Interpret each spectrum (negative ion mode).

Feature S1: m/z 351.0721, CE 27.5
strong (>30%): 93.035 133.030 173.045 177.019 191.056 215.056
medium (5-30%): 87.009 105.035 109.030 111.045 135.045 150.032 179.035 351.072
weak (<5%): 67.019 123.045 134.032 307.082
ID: Ion formula C16H15O9-; adduct and structure open. Estimated probability 1.00.
Peak assignments: m/z 351.072 C16H15O9- precursor; m/z 307.082 C15H15O7- (loss of CO2); m/z 215.056 C9H11O6- (loss of C7H4O3); m/z 179.035 C9H7O4- (loss of C7H8O5); m/z 177.019 C9H5O4- (loss of C7H10O5); m/z 173.045 C7H9O5- (loss of C9H6O4); m/z 135.045 C8H7O2-; m/z 133.030 C8H5O2-; m/z 123.045 C7H7O2-; m/z 111.045 C6H7O2-; m/z 109.030 C6H5O2-; m/z 105.035 C7H5O-; m/z 93.035 C6H5O-; m/z 87.009 C3H3O3-; m/z 67.019 C4H3O-

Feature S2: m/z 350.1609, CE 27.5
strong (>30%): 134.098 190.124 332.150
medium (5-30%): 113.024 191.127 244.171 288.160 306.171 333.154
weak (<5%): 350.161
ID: Ion formula C18H24NO6-; adduct and structure open. Estimated probability 1.00.
Peak assignments: m/z 350.161 C18H24NO6- precursor; m/z 332.150 C18H22NO5- (loss of H2O); m/z 306.171 C17H24NO4- (loss of CO2); m/z 288.160 C17H22NO3- (loss of CH2O3); m/z 244.171 C16H22NO- (loss of C2H2O5); m/z 190.124 C12H16NO- (loss of C6H8O5); m/z 134.098 C9H12N-; m/z 113.024 C5H5O3-

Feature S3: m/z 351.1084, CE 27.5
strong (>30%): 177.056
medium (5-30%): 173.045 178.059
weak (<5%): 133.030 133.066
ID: Likely formula C17H20O8 ([M-H]-, ion C17H19O8-). Estimated probability 0.99.
Structure candidates for C17H20O8 [M-H]-, most likely first: COc1cccc(C=CC(=O)OC2CC(O)(C(=O)O)CC(O)C2O)c1 (in silico) 8%; Cc1ccc(C=CC(=O)OC2CC(O)(C(=O)O)CC(O)C2O)cc1O 8%; other 84%
Peak assignments: m/z 177.056 C10H9O3- (loss of C7H10O5); m/z 173.045 C7H9O5- (loss of C10H10O3); m/z 133.066 C9H9O-; m/z 133.030 C8H5O2-

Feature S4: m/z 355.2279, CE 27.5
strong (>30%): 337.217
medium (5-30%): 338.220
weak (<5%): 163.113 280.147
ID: Likely formula C23H32O3 ([M-H]-, ion C23H31O3-). Likely class: Benzene and substituted derivatives. Estimated probability 0.99.
Structure candidates for C23H32O3 [M-H]-, most likely first: Cc1cc(O)c(C(C)(C)C)cc1C(O)c1cc(C(C)(C)C)c(O)cc1C (in silico) 15%; Cc1cc(C(O)c2cc(C)c(O)c(C(C)(C)C)c2)cc(C(C)(C)C)c1O (in silico) 3%; other 82%
Peak assignments: m/z 337.217 C23H29O2- (loss of H2O); m/z 163.113 C11H15O- (loss of C12H16O2)

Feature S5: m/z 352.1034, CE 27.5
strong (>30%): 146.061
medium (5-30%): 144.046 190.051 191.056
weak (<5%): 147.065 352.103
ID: Likely formula C16H19NO8 ([M-H]-, ion C16H18NO8-). Estimated probability 0.99.
Peak assignments: m/z 352.103 C16H18NO8- precursor; m/z 190.051 C10H8NO3- (loss of C6H10O5); m/z 146.061 C9H8NO-; m/z 144.046 C9H6NO-

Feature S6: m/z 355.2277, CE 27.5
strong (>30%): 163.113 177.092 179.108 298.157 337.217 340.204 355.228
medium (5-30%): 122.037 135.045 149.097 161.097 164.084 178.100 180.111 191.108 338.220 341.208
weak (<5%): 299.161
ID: Likely formula C23H32O3 ([M-H]-, ion C23H31O3-). Estimated probability 0.99.
Peak assignments: m/z 355.228 C23H31O3- precursor; m/z 340.204 C22H28O3-•; m/z 337.217 C23H29O2- (loss of H2O); m/z 298.157 C19H22O3-•; m/z 191.108 C12H15O2- (loss of C11H16O); m/z 179.108 C11H15O2- (loss of C12H16O); m/z 178.100 C11H14O2-•; m/z 177.092 C11H13O2- (loss of C12H18O); m/z 164.084 C10H12O2-•; m/z 163.113 C11H15O- (loss of C12H16O2); m/z 161.097 C11H13O- (loss of C12H18O2); m/z 149.097 C10H13O-; m/z 135.045 C8H7O2-

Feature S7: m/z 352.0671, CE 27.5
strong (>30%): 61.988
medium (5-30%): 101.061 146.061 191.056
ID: Formula only (level 4): ion C15H14NO9-; adduct uncertain.
Peak assignments: m/z 146.061 C9H8NO-; m/z 101.061 C5H9O2-

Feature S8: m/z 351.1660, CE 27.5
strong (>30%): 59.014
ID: Ion formula C15H27O9-; adduct and structure open. Estimated probability 0.98.
Peak assignments: m/z 59.014 C2H3O2-

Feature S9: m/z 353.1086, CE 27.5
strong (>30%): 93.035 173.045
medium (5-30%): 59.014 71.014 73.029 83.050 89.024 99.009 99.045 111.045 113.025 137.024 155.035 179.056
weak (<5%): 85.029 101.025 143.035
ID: Likely formula C13H22O11 ([M-H]-, ion C13H21O11-). Likely class: Organooxygen compounds. Estimated probability 0.99.
Structure candidates for C13H22O11 [M-H]-, most likely first: O=C(O)C1(O)CC(O)C(OC2OC(CO)C(O)C(O)C2O)C(O)C1 (in silico) 8%; O=C(O)C1(OC2OC(CO)C(O)C(O)C2O)CC(O)C(O)C(O)C1 (in silico) 5%; O=C(O)C1(O)CC(O)C(O)C(OC2OC(CO)C(O)C(O)C2O)C1 (in silico) 3%; other 84%
Peak assignments: m/z 179.056 C6H11O6- (loss of C7H10O5); m/z 173.045 C7H9O5- (loss of C6H12O6); m/z 155.035 C7H7O4- (loss of C6H14O7); m/z 143.035 C6H7O4-; m/z 137.024 C7H5O3-; m/z 113.025 C5H5O3-; m/z 111.045 C6H7O2-; m/z 101.025 C4H5O3-; m/z 99.045 C5H7O2-; m/z 99.009 C4H3O3-; m/z 93.035 C6H5O-; m/z 89.024 C3H5O3-; m/z 85.029 C4H5O2-; m/z 83.050 C5H7O-; m/z 73.029 C3H5O2-; m/z 71.014 C3H3O2-; m/z 59.014 C2H3O2-

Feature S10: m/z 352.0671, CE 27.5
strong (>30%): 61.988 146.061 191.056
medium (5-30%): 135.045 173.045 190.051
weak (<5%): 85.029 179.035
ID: Ion formula probably C15H14NO9-. Estimated probability 0.58.
Peak assignments: m/z 190.051 C10H8NO3- (loss of C5H6O6); m/z 179.035 C9H7O4- (loss of C6H7NO5); m/z 173.045 C7H9O5- (loss of C8H5NO4); m/z 146.061 C9H8NO-; m/z 135.045 C8H7O2-; m/z 85.029 C4H5O2-

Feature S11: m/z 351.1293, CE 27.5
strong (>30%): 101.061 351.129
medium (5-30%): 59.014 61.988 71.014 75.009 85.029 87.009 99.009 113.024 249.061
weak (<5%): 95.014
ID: Ion formula C14H23O10-; adduct and structure open. Estimated probability 1.00.
Peak assignments: m/z 351.129 C14H23O10- precursor; m/z 249.061 C9H13O8- (loss of C5H10O2); m/z 113.024 C5H5O3-; m/z 101.061 C5H9O2-; m/z 99.009 C4H3O3-; m/z 95.014 C5H3O2-; m/z 87.009 C3H3O3-; m/z 85.029 C4H5O2-; m/z 75.009 C2H3O3-; m/z 71.014 C3H3O2-; m/z 59.014 C2H3O2-

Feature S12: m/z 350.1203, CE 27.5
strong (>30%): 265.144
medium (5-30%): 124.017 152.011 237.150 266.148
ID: Unknown.

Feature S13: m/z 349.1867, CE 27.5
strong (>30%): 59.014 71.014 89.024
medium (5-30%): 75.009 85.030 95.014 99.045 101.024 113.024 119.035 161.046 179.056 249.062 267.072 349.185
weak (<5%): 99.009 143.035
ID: Ion formula C16H29O8-; adduct and structure open. Estimated probability 1.00.
Peak assignments: m/z 349.185 C16H29O8- precursor; m/z 249.062 C9H13O8- (loss of C7H16); m/z 179.056 C6H11O6- (loss of C10H18O2); m/z 161.046 C6H9O5- (loss of C10H20O3); m/z 143.035 C6H7O4-; m/z 119.035 C4H7O4-; m/z 113.024 C5H5O3-; m/z 101.024 C4H5O3-; m/z 99.045 C5H7O2-; m/z 99.009 C4H3O3-; m/z 95.014 C5H3O2-; m/z 89.024 C3H5O3-; m/z 85.030 C4H5O2-; m/z 75.009 C2H3O3-; m/z 71.014 C3H3O2-; m/z 59.014 C2H3O2-

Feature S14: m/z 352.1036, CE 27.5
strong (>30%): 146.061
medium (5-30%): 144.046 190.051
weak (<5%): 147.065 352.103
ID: Likely formula C16H19NO8 ([M-H]-, ion C16H18NO8-). Estimated probability 0.99.
Peak assignments: m/z 352.103 C16H18NO8- precursor; m/z 190.051 C10H8NO3- (loss of C6H10O5); m/z 146.061 C9H8NO-; m/z 144.046 C9H6NO-

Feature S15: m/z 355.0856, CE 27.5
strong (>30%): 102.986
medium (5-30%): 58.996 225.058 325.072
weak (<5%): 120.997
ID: Formula C16H20O7S ([M-H]-), rings plus double bonds: 7. No structure assigned.
Peak assignments: m/z 225.058 C11H13O3S- (loss of C5H6O4); m/z 120.997 C3H5O3S-; m/z 102.986 C3H3O2S-; m/z 58.996 C2H3S-

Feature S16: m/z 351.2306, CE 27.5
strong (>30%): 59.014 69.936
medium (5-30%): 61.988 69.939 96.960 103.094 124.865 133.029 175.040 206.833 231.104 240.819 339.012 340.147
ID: Unassigned.

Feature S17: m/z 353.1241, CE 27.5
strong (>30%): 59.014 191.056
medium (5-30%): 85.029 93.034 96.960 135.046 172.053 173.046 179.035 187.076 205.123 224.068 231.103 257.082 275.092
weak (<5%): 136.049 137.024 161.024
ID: Ion formula C17H21O8-; adduct and structure open. Estimated probability 0.94.
Peak assignments: m/z 275.092 C15H15O5- (loss of C2H6O3); m/z 257.082 C15H13O4- (loss of C2H8O4); m/z 231.103 C14H15O3- (loss of C3H6O5); m/z 205.123 C13H17O2- (loss of C4H4O6); m/z 191.056 C7H11O6- (loss of C10H10O2); m/z 187.076 C12H11O2- (loss of C5H10O6); m/z 179.035 C9H7O4- (loss of C8H14O4); m/z 173.046 C7H9O5- (loss of C10H12O3); m/z 161.024 C9H5O3- (loss of C8H16O5); m/z 137.024 C7H5O3-; m/z 135.046 C8H7O2-; m/z 93.034 C6H5O-; m/z 85.029 C4H5O2-; m/z 59.014 C2H3O2-

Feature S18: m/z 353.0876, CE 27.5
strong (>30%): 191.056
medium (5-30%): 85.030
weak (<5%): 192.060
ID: Chlorogenic Acid, C16H18O9, [M-H]-, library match (level 2). SMILES O=C(C=Cc1ccc(O)c(O)c1)OC1CC(O)(C(=O)O)CC(O)C1O Could also be 1-Caffeoylquinic acid (O=C(C=Cc1ccc(O)c(O)c1)OC1(C(=O)O)CC(O)C(O)C(O)C1).
Peak assignments: m/z 191.056 C7H11O6- (loss of C9H6O3); m/z 85.030 C4H5O2-

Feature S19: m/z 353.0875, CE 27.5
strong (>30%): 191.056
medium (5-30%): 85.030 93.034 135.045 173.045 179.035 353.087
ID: Putatively Chlorogenic Acid (C16H18O9, [M-H]-): O=C(C=Cc1ccc(O)c(O)c1)OC1CC(O)(C(=O)O)CC(O)C1O Ambiguous: 1-Caffeoylquinic acid (O=C(C=Cc1ccc(O)c(O)c1)OC1(C(=O)O)CC(O)C(O)C(O)C1) fits too. (Organic oxygen compounds / Organooxygen compounds).
Peak assignments: m/z 353.087 C16H17O9- precursor; m/z 191.056 C7H11O6- (loss of C9H6O3); m/z 179.035 C9H7O4- (loss of C7H10O5); m/z 173.045 C7H9O5- (loss of C9H8O4); m/z 135.045 C8H7O2-; m/z 93.034 C6H5O-; m/z 85.030 C4H5O2-

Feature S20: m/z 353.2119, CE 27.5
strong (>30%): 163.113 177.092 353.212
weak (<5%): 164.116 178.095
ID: Likely formula C23H30O3 ([M-H]-, ion C23H29O3-). Likely class: Benzene and substituted derivatives. Estimated probability 1.00.
Structure candidates for C23H30O3 [M-H]-, most likely first: Cc1cc(Cc2cc(C)cc(C(C)(C)C=O)c2O)c(O)c(C(C)(C)C)c1 (in silico) 10%; Cc1cc(C(C)(C)C)cc(Cc2cc(C(C)(C)C)cc(C=O)c2O)c1O 9%; Cc1cc(Cc2cc(C=O)cc(C(C)(C)C)c2O)c(O)c(C(C)(C)C)c1 (in silico) 4%; bis(3-tert-butyl-2-hydroxy-5-methylphenyl)methanone, Cc1cc(C(=O)c2cc(C)cc(C(C)(C)C)c2O)c(O)c(C(C)(C)C)c1 3%; other 74%
Peak assignments: m/z 353.212 C23H29O3- precursor; m/z 177.092 C11H13O2- (loss of C12H16O); m/z 163.113 C11H15O- (loss of C12H14O2)

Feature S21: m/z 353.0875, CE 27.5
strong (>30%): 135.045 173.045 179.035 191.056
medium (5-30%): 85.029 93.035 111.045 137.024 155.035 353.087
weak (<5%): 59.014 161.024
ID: [M-H]- of Cryptochlorogenic acid (C16H18O9); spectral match. O=C(C=Cc1ccc(O)c(O)c1)OC1C(O)CC(O)(C(=O)O)CC1O. Compound class: Organic oxygen compounds / Organooxygen compounds.
Peak assignments: m/z 353.087 C16H17O9- precursor; m/z 191.056 C7H11O6- quinate; m/z 179.035 C9H7O4- caffeate; m/z 173.045 C7H9O5- from *C1C(O)CC(O)(C(=O)O)CC1O; m/z 161.024 C9H5O3- from *C(=O)C=Cc1ccc(O)c(O)c1; m/z 155.035 C7H7O4- (loss of C9H10O5); m/z 137.024 C7H5O3-; m/z 135.045 C8H7O2- from *C=Cc1ccc(O)c(O)c1; m/z 111.045 C6H7O2-; m/z 93.035 C6H5O-; m/z 85.029 C4H5O2-; m/z 59.014 C2H3O2- acetate or sugar cross-ring ion

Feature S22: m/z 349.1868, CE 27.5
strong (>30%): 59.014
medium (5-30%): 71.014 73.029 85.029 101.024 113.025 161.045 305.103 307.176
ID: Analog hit: 2-(hydroxymethyl)-6-[[(1R,4S)-2,2,4-trimethyl-3-oxabicyclo[2.2.2]octan-5-yl]oxy]oxane-3,4,5-triol | CC1(C)OC2(C)CCC1CC2OC1OC(CO)C(O)C(O)C1O | [M+CH3COO]- | delta -42.0106 | -C2H2O. So [M+CH3COO]- of C14H26O6. The formula is firmer than the structure. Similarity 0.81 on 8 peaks.
Peak assignments: m/z 161.045 C6H9O5- (loss of C10H20O3); m/z 113.025 C5H5O3-; m/z 101.024 C4H5O3-; m/z 85.029 C4H5O2-; m/z 73.029 C3H5O2-; m/z 71.014 C3H3O2-; m/z 59.014 C2H3O2-

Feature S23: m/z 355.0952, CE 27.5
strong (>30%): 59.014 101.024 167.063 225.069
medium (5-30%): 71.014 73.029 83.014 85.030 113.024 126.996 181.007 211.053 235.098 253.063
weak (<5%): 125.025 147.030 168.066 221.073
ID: Ion formula C17H20ClO6-; adduct and structure open. Estimated probability 0.94.
Peak assignments: m/z 253.063 C13H14ClO3- (loss of C4H6O3); m/z 235.098 C13H15O4- (loss of C4H5ClO2); m/z 225.069 C12H14ClO2- (loss of C5H6O4); m/z 221.073 C13H14ClO- (loss of C4H6O5); m/z 211.053 C11H12ClO2- (loss of C6H8O4); m/z 181.007 C9H6ClO2- (loss of C8H14O4); m/z 167.063 C10H12Cl- (loss of C7H8O6); m/z 147.030 C5H7O5-; m/z 126.996 C6H4ClO-; m/z 125.025 C6H5O3-; m/z 113.024 C5H5O3-; m/z 101.024 C4H5O3-; m/z 85.030 C4H5O2-; m/z 83.014 C4H3O2-; m/z 73.029 C3H5O2-; m/z 71.014 C3H3O2-; m/z 59.014 C2H3O2-

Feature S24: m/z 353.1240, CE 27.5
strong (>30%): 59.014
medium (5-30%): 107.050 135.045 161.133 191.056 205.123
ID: Ion formula C17H21O8-; adduct and structure open. Estimated probability 0.99.
Peak assignments: m/z 205.123 C13H17O2- (loss of C4H4O6); m/z 191.056 C7H11O6- (loss of C10H10O2); m/z 161.133 C12H17- (loss of C5H4O8); m/z 135.045 C8H7O2-; m/z 107.050 C7H7O-; m/z 59.014 C2H3O2-

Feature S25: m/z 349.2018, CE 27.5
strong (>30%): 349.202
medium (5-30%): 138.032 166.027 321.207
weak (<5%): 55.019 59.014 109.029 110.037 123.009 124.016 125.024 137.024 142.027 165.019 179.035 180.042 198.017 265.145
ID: Likely formula C20H30O5 ([M-H]-, ion C20H29O5-). Likely class: Organooxygen compounds. Estimated probability 0.98.
Peak assignments: m/z 349.202 C20H29O5- precursor; m/z 321.207 C19H29O4- (loss of CO); m/z 265.145 C15H21O4- (loss of C5H8O); m/z 179.035 C9H7O4- (loss of C11H22O); m/z 166.027 C8H6O4-•; m/z 165.019 C8H5O4- (loss of C12H24O); m/z 138.032 C7H6O3-•; m/z 137.024 C7H5O3-; m/z 125.024 C6H5O3-; m/z 124.016 C6H4O3-•; m/z 110.037 C6H6O2-•; m/z 109.029 C6H5O2-; m/z 59.014 C2H3O2-; m/z 55.019 C3H3O-

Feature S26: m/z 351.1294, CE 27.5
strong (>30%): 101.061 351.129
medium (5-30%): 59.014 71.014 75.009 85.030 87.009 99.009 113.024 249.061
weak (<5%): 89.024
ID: Likely formula C14H24O10 ([M-H]-, ion C14H23O10-). Estimated probability 0.99.
Peak assignments: m/z 351.129 C14H23O10- precursor; m/z 249.061 C9H13O8- (loss of C5H10O2); m/z 113.024 C5H5O3-; m/z 101.061 C5H9O2-; m/z 99.009 C4H3O3-; m/z 89.024 C3H5O3-; m/z 87.009 C3H3O3-; m/z 85.030 C4H5O2-; m/z 75.009 C2H3O3-; m/z 71.014 C3H3O2-; m/z 59.014 C2H3O2-

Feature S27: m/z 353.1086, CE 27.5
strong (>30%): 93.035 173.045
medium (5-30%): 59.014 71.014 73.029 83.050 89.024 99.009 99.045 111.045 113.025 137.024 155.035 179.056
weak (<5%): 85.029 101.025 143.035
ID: Likely formula C13H22O11 ([M-H]-, ion C13H21O11-). Likely class: Organooxygen compounds. Estimated probability 0.99.
Structure candidates for C13H22O11 [M-H]-, most likely first: O=C(O)C1(O)CC(O)C(OC2OC(CO)C(O)C(O)C2O)C(O)C1 (in silico) 8%; O=C(O)C1(OC2OC(CO)C(O)C(O)C2O)CC(O)C(O)C(O)C1 (in silico) 5%; O=C(O)C1(O)CC(O)C(O)C(OC2OC(CO)C(O)C(O)C2O)C1 (in silico) 3%; other 84%
Peak assignments: m/z 179.056 C6H11O6- (loss of C7H10O5); m/z 173.045 C7H9O5- (loss of C6H12O6); m/z 155.035 C7H7O4- (loss of C6H14O7); m/z 143.035 C6H7O4-; m/z 137.024 C7H5O3-; m/z 113.025 C5H5O3-; m/z 111.045 C6H7O2-; m/z 101.025 C4H5O3-; m/z 99.045 C5H7O2-; m/z 99.009 C4H3O3-; m/z 93.035 C6H5O-; m/z 89.024 C3H5O3-; m/z 85.029 C4H5O2-; m/z 83.050 C5H7O-; m/z 73.029 C3H5O2-; m/z 71.014 C3H3O2-; m/z 59.014 C2H3O2-

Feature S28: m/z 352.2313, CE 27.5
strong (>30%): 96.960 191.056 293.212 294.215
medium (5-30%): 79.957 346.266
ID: Unassigned.

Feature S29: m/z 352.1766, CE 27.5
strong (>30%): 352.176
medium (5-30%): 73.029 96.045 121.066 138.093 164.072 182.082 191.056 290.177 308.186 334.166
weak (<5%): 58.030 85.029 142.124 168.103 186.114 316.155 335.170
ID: Likely formula C18H27NO6 ([M-H]-, ion C18H26NO6-). Estimated probability 0.98.
Structure candidates for C18H27NO6 [M-H]-, most likely first: CC(CC(=O)CCCCN1C(=O)CCC1C1CC(C)C(=O)O1)C(=O)O 15%; other 85%
Peak assignments: m/z 352.176 C18H26NO6- precursor; m/z 334.166 C18H24NO5- (loss of H2O); m/z 316.155 C18H22NO4- (loss of 2 H2O); m/z 308.186 C17H26NO4- (loss of CO2); m/z 290.177 C17H24NO3- (loss of CH2O3); m/z 191.056 C7H11O6- (loss of C11H15N); m/z 186.114 C9H16NO3- (loss of C9H10O3); m/z 182.082 C9H12NO3- (loss of C9H14O3); m/z 168.103 C9H14NO2- (loss of C9H12O4); m/z 164.072 C9H10NO2- (loss of C9H16O4); m/z 142.124 C8H16NO-; m/z 138.093 C8H12NO-; m/z 121.066 C8H9O-; m/z 96.045 C5H6NO-; m/z 85.029 C4H5O2-; m/z 73.029 C3H5O2-; m/z 58.030 C2H4NO-

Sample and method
Species named by the depositors: Stemona japonica
Acquired on: Q Exactive
Dataset: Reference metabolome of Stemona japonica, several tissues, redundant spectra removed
